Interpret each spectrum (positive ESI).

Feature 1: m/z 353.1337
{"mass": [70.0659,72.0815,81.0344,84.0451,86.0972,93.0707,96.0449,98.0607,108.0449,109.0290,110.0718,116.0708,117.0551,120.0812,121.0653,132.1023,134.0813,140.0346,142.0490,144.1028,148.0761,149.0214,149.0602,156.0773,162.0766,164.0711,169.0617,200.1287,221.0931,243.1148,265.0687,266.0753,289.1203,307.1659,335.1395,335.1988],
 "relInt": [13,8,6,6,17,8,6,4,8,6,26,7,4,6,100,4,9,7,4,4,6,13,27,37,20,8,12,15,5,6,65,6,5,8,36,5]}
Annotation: Composition C16H21N2O7+; not identified further. Another ion of the same compound would help confirm this. Confidence 0.94. RT 472 s.
Fragment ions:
m/z 289.1203 C15H17N2O4+ loss of CH2O2 + H2O
m/z 243.1148 C14H15N2O2+ loss of C2H6O5
m/z 221.0931 C11H13N2O3+ loss of C5H8O4
m/z 200.1287 C10H18NO3+ loss of C6H3NO4
m/z 169.0617 C7H9N2O3+ loss of C9H12O4
m/z 164.0711 C9H10NO2+ loss of C7H11NO5
m/z 162.0766 C6H12NO4+ loss of C10H9NO3
m/z 149.0602 C9H9O2+
m/z 148.0761 C9H10NO+
m/z 140.0346 C6H6NO3+
m/z 134.0813 C5H12NO3+
m/z 121.0653 C8H9O+
m/z 120.0812 C8H10N+
m/z 117.0551 C5H9O3+
m/z 116.0708 C5H10NO2+
m/z 109.0290 C6H5O2+
m/z 108.0449 C6H6NO+
m/z 98.0607 C5H8NO+
m/z 96.0449 C5H6NO+
m/z 93.0707 C7H9+
m/z 86.0972 C5H12N+
m/z 84.0451 C4H6NO+
m/z 81.0344 C5H5O+
m/z 72.0815 C4H10N+
m/z 70.0659 C4H8N+

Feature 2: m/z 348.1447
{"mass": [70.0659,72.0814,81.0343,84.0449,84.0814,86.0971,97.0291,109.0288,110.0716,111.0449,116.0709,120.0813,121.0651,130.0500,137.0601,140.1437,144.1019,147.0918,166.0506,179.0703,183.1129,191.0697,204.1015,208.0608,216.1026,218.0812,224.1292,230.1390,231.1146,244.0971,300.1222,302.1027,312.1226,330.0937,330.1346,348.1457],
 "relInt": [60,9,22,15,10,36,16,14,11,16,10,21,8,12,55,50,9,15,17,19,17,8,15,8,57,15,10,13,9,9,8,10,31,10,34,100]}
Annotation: Composition C18H22NO6+; not identified further. Confidence 0.99. RT 472 s.
Fragment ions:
m/z 348.1457 precursor
m/z 330.1346 C18H20NO5+ loss of H2O
m/z 302.1027 C16H16NO5+ loss of C2H6O
m/z 244.0971 C14H14NO3+ loss of C4H8O3
m/z 224.1292 C12H18NO3+ loss of C6H4O3
m/z 218.0812 C12H12NO3+ loss of C6H10O3
m/z 216.1026 C13H14NO2+ loss of C5H8O4
m/z 208.0608 C10H10NO4+ loss of C8H12O2
m/z 179.0703 C10H11O3+ loss of C8H11NO3
m/z 166.0506 C8H8NO3+ loss of C10H14O3
m/z 144.1019 C7H14NO2+
m/z 137.0601 C8H9O2+
m/z 130.0500 C5H8NO3+
m/z 121.0651 C8H9O+
m/z 120.0813 C8H10N+
m/z 116.0709 C5H10NO2+
m/z 111.0449 C6H7O2+
m/z 109.0288 C6H5O2+
m/z 97.0291 C5H5O2+
m/z 86.0971 C5H12N+
m/z 84.0814 C5H10N+
m/z 84.0449 C4H6NO+
m/z 81.0343 C5H5O+
m/z 72.0814 C4H10N+
m/z 70.0659 C4H8N+

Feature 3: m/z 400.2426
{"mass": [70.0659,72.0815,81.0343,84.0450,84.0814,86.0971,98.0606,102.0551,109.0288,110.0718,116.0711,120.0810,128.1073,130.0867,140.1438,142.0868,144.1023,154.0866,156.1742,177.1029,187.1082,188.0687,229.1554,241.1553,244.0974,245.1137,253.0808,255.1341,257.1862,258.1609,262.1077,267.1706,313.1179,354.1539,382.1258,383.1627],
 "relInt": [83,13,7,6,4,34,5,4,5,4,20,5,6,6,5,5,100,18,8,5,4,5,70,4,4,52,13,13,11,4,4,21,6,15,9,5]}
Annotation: Likely formula C19H33N3O6 ([M+H]+, ion C19H34N3O6+). Confidence 0.99. RT 472 s.
Fragment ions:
m/z 267.1706 C14H23N2O3+ loss of C5H11NO3
m/z 257.1862 C13H25N2O3+ loss of C6H9NO3
m/z 255.1341 C12H19N2O4+ loss of C7H15NO2
m/z 245.1137 C10H17N2O5+ loss of C9H17NO
m/z 229.1554 C11H21N2O3+ loss of C8H13NO3
m/z 177.1029 C10H13N2O+
m/z 154.0866 C8H12NO2+
m/z 144.1023 C7H14NO2+
m/z 142.0868 C7H12NO2+
m/z 140.1438 C9H18N+
m/z 130.0867 C6H12NO2+
m/z 128.1073 C7H14NO+
m/z 120.0810 C8H10N+
m/z 116.0711 C5H10NO2+
m/z 110.0718 C5H8N3+
m/z 109.0288 C6H5O2+
m/z 98.0606 C5H8NO+
m/z 86.0971 C5H12N+
m/z 84.0814 C5H10N+
m/z 84.0450 C4H6NO+
m/z 81.0343 C5H5O+
m/z 72.0815 C4H10N+
m/z 70.0659 C4H8N+

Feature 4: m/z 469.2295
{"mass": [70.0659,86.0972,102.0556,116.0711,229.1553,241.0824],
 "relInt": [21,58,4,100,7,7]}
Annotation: Composition C21H33N4O8+; not identified further. Class: Polypeptides. Confidence 0.99. RT 471 s.
Fragment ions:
m/z 241.0824 C10H13N2O5+
m/z 229.1553 C11H21N2O3+
m/z 116.0711 C5H10NO2+
m/z 86.0972 C5H12N+
m/z 70.0659 C4H8N+

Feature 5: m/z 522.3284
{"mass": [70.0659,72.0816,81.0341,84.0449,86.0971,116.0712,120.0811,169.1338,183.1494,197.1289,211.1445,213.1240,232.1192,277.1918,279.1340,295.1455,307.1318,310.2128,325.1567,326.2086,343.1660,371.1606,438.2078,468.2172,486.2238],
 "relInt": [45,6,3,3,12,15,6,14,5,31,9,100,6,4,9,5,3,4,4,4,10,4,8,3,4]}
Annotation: Likely formula C26H43N5O6 ([M+H]+, ion C26H44N5O6+). Class: Polypeptides. Confidence 0.99. RT 473 s.
Fragment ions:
m/z 277.1918 C16H25N2O2+
m/z 232.1192 C10H18NO5+
m/z 213.1240 C10H17N2O3+
m/z 211.1445 C11H19N2O2+
m/z 197.1289 C10H17N2O2+
m/z 183.1494 C10H19N2O+
m/z 169.1338 C9H17N2O+
m/z 120.0811 C8H10N+
m/z 116.0712 C5H10NO2+
m/z 86.0971 C5H12N+
m/z 72.0816 C4H10N+
m/z 70.0659 C4H8N+

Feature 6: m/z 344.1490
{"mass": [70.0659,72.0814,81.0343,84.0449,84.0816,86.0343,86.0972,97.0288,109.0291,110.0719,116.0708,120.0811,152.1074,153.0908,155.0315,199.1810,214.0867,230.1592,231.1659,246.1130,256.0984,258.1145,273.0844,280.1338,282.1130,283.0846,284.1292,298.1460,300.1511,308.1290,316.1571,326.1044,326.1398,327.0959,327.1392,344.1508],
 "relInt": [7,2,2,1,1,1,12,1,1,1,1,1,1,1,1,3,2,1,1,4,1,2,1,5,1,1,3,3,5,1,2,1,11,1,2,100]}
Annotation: Composition C19H22NO5+; not identified further. Confidence 0.99. RT 475 s.
Possible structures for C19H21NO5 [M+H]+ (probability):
Citridone B, CC(O)C1(C)OC(O)C2(C)c3c(ncc(-c4ccccc4)c3O)OC12 0.08
CC1=CC2(C)C(O)=C(C)C(=O)N2C2=CC(=O)C=C3C(O)C(C)C1C32O 0.05
none of these 0.87
Fragment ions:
m/z 344.1508 precursor
m/z 326.1398 C19H20NO4+ loss of H2O
m/z 308.1290 C19H18NO3+ loss of 2 H2O
m/z 298.1460 C18H20NO3+ loss of CH2O2
m/z 284.1292 C17H18NO3+ loss of C2H4O2
m/z 282.1130 C17H16NO3+ loss of C2H6O2
m/z 280.1338 C18H18NO2+ loss of CH2O2 + H2O
m/z 258.1145 C15H16NO3+ loss of C4H6O2
m/z 256.0984 C15H14NO3+ loss of C4H8O2
m/z 246.1130 C14H16NO3+ loss of C5H6O2
m/z 214.0867 C13H12NO2+ loss of C6H10O3
m/z 153.0908 C9H13O2+ loss of C10H9NO3
m/z 152.1074 C9H14NO+ loss of C10H8O4
m/z 120.0811 C8H10N+
m/z 116.0708 C5H10NO2+
m/z 109.0291 C6H5O2+
m/z 97.0288 C5H5O2+
m/z 86.0972 C5H12N+
m/z 84.0816 C5H10N+
m/z 84.0449 C4H6NO+
m/z 81.0343 C5H5O+
m/z 72.0814 C4H10N+
m/z 70.0659 C4H8N+

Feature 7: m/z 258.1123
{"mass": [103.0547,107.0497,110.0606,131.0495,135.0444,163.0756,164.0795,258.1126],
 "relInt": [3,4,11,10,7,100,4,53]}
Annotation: Composition C15H16NO3+; not identified further. Confidence 0.99. RT 473 s.
Fragment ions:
m/z 258.1126 precursor
m/z 163.0756 C10H11O2+ loss of C5H5NO
m/z 135.0444 C8H7O2+ loss of C7H9NO
m/z 131.0495 C9H7O+ loss of C6H9NO2
m/z 110.0606 C6H8NO+ loss of C9H8O2
m/z 107.0497 C7H7O+ loss of C8H9NO2

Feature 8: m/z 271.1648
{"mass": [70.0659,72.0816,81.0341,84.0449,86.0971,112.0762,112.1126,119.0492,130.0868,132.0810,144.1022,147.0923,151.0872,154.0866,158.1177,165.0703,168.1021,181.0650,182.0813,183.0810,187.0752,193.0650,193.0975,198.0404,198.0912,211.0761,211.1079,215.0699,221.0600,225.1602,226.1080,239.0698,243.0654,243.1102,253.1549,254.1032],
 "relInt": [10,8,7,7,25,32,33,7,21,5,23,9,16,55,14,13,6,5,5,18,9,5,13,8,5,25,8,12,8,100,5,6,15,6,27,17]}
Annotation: Likely formula C13H22N2O4 ([M+H]+, ion C13H23N2O4+). Class: Carboxylic acids and derivatives. Confidence 0.83. RT 473 s.
Fragment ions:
m/z 253.1549 C13H21N2O3+ loss of H2O
m/z 226.1080 C11H16NO4+ loss of C2H7N
m/z 225.1602 C12H21N2O2+ loss of CH2O2
m/z 211.1079 C10H15N2O3+ loss of C3H8O
m/z 193.0975 C10H13N2O2+ loss of C3H10O2
m/z 182.0813 C9H12NO3+ loss of C4H11NO
m/z 168.1021 C9H14NO2+ loss of C4H9NO2
m/z 158.1177 C8H16NO2+ loss of C5H7NO2
m/z 154.0866 C8H12NO2+ loss of C5H11NO2
m/z 151.0872 C8H11N2O+ loss of C5H12O3
m/z 147.0923 C9H11N2+ loss of C4H12O4
m/z 144.1022 C7H14NO2+ loss of C6H9NO2
m/z 132.0810 C9H10N+ loss of C4H13NO4
m/z 130.0868 C6H12NO2+ loss of C7H11NO2
m/z 119.0492 C8H7O+ loss of C5H16N2O3
m/z 112.1126 C7H14N+ loss of C6H9NO4
m/z 112.0762 C6H10NO+ loss of C7H13NO3
m/z 86.0971 C5H12N+ loss of C8H11NO4
m/z 84.0449 C4H6NO+ loss of C9H17NO3
m/z 81.0341 C5H5O+ loss of C8H18N2O3
m/z 72.0816 C4H10N+ loss of C9H13NO4
m/z 70.0659 C4H8N+

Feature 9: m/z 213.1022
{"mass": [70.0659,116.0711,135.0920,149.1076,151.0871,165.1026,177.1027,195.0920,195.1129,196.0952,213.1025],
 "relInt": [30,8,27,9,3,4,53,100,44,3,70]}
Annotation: Likely formula C13H12N2O ([M+H]+, ion C13H13N2O+). Confidence 0.90. RT 474 s.
Possible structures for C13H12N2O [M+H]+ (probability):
Cordysinin C, CC(O)c1nccc2c1[nH]c1ccccc12 0.11
none of these 0.89
Fragment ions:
m/z 213.1025 precursor
m/z 195.0920 C13H11N2+ loss of H2O
m/z 70.0659 C4H8N+ loss of C9H5NO

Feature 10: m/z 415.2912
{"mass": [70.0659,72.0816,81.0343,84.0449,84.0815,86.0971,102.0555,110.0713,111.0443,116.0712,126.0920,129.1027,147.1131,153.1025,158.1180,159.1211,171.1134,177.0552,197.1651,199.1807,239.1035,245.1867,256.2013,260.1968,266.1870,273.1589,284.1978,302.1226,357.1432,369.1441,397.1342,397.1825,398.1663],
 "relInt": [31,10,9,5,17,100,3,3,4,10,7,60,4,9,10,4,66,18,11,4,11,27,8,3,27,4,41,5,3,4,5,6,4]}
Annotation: Likely formula C20H38N4O5 ([M+H]+, ion C20H39N4O5+). Confidence 1.00. RT 474 s.
Fragment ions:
m/z 284.1978 C14H26N3O3+ loss of C6H13NO2
m/z 266.1870 C14H24N3O2+ loss of C6H15NO3
m/z 245.1867 C12H25N2O3+ loss of C8H14N2O2
m/z 199.1807 C11H23N2O+
m/z 197.1651 C11H21N2O+
m/z 177.0552 C10H9O3+
m/z 171.1134 C8H15N2O2+
m/z 158.1180 C8H16NO2+
m/z 153.1025 C8H13N2O+
m/z 129.1027 C6H13N2O+
m/z 126.0920 C7H12NO+
m/z 116.0712 C5H10NO2+
m/z 86.0971 C5H12N+
m/z 84.0815 C5H10N+
m/z 84.0449 C4H6NO+
m/z 81.0343 C5H5O+
m/z 72.0816 C4H10N+
m/z 70.0659 C4H8N+

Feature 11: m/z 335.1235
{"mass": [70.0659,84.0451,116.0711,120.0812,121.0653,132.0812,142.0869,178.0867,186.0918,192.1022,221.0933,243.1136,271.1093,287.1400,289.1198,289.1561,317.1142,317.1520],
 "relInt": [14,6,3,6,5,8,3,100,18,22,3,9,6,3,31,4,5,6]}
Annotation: Likely formula C16H18N2O6 ([M+H]+, ion C16H19N2O6+). Confidence 0.86. RT 474 s.
Fragment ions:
m/z 317.1142 C16H17N2O5+ loss of H2O
m/z 289.1198 C15H17N2O4+ loss of CH2O2
m/z 271.1093 C15H15N2O3+ loss of CH2O2 + H2O
m/z 243.1136 C14H15N2O2+ loss of C2H4O4
m/z 192.1022 C11H14NO2+ loss of C5H5NO4
m/z 186.0918 C12H12NO+ loss of C4H7NO5
m/z 178.0867 C10H12NO2+ loss of C6H7NO4
m/z 132.0812 C9H10N+
m/z 121.0653 C8H9O+
m/z 120.0812 C8H10N+
m/z 84.0451 C4H6NO+
m/z 70.0659 C4H8N+

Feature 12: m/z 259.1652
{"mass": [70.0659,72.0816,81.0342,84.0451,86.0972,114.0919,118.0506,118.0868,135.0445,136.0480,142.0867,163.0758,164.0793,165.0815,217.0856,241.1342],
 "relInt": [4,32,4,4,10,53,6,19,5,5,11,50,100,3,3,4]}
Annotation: Likely formula C12H22N2O4 ([M+H]+, ion C12H23N2O4+). Class: Carboxylic acids and derivatives. Confidence 0.99. RT 475 s.
Fragment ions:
m/z 163.0758 C10H11O2+ loss of C2H12N2O2
m/z 142.0867 C7H12NO2+ loss of C5H11NO2
m/z 135.0445 C8H7O2+ loss of C4H16N2O2
m/z 118.0868 C5H12NO2+ loss of C7H11NO2
m/z 118.0506 C4H8NO3+ loss of C8H15NO
m/z 114.0919 C6H12NO+ loss of C6H11NO3
m/z 86.0972 C5H12N+ loss of C7H11NO4
m/z 81.0342 C5H5O+ loss of C7H18N2O3
m/z 72.0816 C4H10N+ loss of C8H13NO4

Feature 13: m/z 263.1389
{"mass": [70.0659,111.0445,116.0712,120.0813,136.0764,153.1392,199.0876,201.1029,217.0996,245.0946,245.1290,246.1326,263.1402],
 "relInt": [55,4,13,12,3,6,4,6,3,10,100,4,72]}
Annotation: Composition C14H19N2O3+; not identified further. Class: Carboxylic acids and derivatives. Confidence 1.00. RT 474 s.
Fragment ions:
m/z 263.1402 precursor
m/z 245.1290 C14H17N2O2+ loss of H2O
m/z 201.1029 C12H13N2O+ loss of C2H6O2
m/z 120.0813 C8H10N+ loss of C6H9NO3
m/z 116.0712 C5H10NO2+ loss of C9H9NO
m/z 70.0659 C4H8N+ loss of C10H11NO3

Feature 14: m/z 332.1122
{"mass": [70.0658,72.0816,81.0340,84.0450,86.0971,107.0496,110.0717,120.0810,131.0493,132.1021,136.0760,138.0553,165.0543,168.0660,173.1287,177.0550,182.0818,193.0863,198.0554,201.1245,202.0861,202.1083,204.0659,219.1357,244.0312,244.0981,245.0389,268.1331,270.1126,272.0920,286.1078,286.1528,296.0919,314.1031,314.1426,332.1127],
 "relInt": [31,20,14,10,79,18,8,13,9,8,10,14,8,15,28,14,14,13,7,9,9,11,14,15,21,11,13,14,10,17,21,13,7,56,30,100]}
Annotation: Composition C17H18NO6+; not identified further. Confidence 0.95. RT 471 s.
Fragment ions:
m/z 332.1127 precursor
m/z 314.1031 C17H16NO5+ loss of H2O
m/z 286.1078 C16H16NO4+ loss of CH2O2
m/z 272.0920 C15H14NO4+ loss of C2H4O2
m/z 244.0981 C14H14NO3+ loss of C3H4O3
m/z 204.0659 C11H10NO3+ loss of C6H8O3
m/z 198.0554 C12H8NO2+ loss of C5H10O4
m/z 193.0863 C11H13O3+ loss of C6H5NO3
m/z 182.0818 C9H12NO3+ loss of C8H6O3
m/z 177.0550 C10H9O3+ loss of C7H9NO3
m/z 168.0660 C8H10NO3+ loss of C9H8O3
m/z 138.0553 C7H8NO2+ loss of C10H10O4
m/z 136.0760 C8H10NO+ loss of C9H8O5
m/z 131.0493 C9H7O+
m/z 120.0810 C8H10N+
m/z 107.0496 C7H7O+
m/z 86.0971 C5H12N+
m/z 84.0450 C4H6NO+
m/z 81.0340 C5H5O+
m/z 72.0816 C4H10N+
m/z 70.0658 C4H8N+

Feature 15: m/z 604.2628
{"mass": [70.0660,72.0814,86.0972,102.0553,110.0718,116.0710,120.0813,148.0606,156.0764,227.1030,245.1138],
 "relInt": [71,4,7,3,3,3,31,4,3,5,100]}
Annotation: Composition C28H38N5O10+; not identified further. Confidence 0.99. RT 471 s.
Fragment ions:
m/z 245.1138 C10H17N2O5+
m/z 227.1030 C10H15N2O4+
m/z 120.0813 C8H10N+
m/z 86.0972 C5H12N+
m/z 70.0660 C4H8N+

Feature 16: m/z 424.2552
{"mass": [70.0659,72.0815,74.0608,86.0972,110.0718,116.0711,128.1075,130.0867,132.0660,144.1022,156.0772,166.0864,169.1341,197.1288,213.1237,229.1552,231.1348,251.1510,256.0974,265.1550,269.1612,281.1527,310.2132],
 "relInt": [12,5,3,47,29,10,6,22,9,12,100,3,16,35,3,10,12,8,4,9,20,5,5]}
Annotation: Likely formula C20H33N5O5 ([M+H]+, ion C20H34N5O5+). Class: Polypeptides. Confidence 0.97. RT 472 s.
Fragment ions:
m/z 310.2132 C16H28N3O3+ loss of C4H6N2O2
m/z 269.1612 C12H21N4O3+ loss of C8H13NO2
m/z 265.1550 C14H21N2O3+ loss of C6H13N3O2
m/z 251.1510 C12H19N4O2+ loss of C8H15NO3
m/z 231.1348 C10H19N2O4+ loss of C10H15N3O
m/z 229.1552 C11H21N2O3+ loss of C9H13N3O2
m/z 197.1288 C10H17N2O2+
m/z 169.1341 C9H17N2O+
m/z 156.0772 C6H10N3O2+
m/z 144.1022 C7H14NO2+
m/z 132.0660 C5H10NO3+
m/z 130.0867 C6H12NO2+
m/z 128.1075 C7H14NO+
m/z 116.0711 C5H10NO2+
m/z 110.0718 C5H8N3+
m/z 86.0972 C5H12N+
m/z 72.0815 C4H10N+
m/z 70.0659 C4H8N+

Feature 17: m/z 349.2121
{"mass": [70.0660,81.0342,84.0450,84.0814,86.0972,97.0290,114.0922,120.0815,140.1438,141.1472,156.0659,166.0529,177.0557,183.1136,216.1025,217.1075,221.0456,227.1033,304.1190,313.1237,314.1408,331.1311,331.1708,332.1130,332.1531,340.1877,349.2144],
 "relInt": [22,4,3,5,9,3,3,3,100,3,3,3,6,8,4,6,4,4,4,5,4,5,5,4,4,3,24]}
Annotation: Likely formula C19H28N2O4 ([M+H]+, ion C19H29N2O4+). Class: Carboxylic acids and derivatives. Confidence 0.94. RT 473 s.
Fragment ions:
m/z 349.2144 precursor
m/z 183.1136 C9H15N2O2+ loss of C10H14O2
m/z 177.0557 C10H9O3+ loss of C9H20N2O
m/z 140.1438 C9H18N+
m/z 86.0972 C5H12N+
m/z 84.0814 C5H10N+
m/z 70.0660 C4H8N+

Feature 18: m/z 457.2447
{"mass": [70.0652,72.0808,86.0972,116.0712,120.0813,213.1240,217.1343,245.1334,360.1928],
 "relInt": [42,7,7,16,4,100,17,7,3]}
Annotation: Likely formula C24H32N4O5 ([M+H]+, ion C24H33N4O5+). Class: Polypeptides. Confidence 0.99. RT 472 s.
Possible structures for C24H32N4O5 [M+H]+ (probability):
O=C(NC(Cc1ccccc1)C(=O)N1CCCC1C(=O)N1CCCC1C(=O)O)C1CCCN1 (in silico) 0.11
NC(Cc1ccccc1)C(=O)N1CCCC1C(=O)N1CCCC1C(=O)N1CCCC1C(=O)O (in silico) 0.06
none of these 0.83
Fragment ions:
m/z 245.1334 C19H17+
m/z 217.1343 C13H17N2O+
m/z 213.1240 C10H17N2O3+
m/z 120.0813 C8H10N+
m/z 116.0712 C5H10NO2+
m/z 86.0972 C5H12N+
m/z 72.0808 C4H10N+
m/z 70.0652 C4H8N+

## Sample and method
Source given for the study: cereal vinegar sediment (food)
MS platform: Q Exactive HF-X
Extract: 80% methanol
Method: positive mode, HSS T3, Q Exactive HF-X
Material: cereal vinegar sediment
Study: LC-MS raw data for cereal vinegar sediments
Tags: cereal vinegar sediment, LC-MS
Accession: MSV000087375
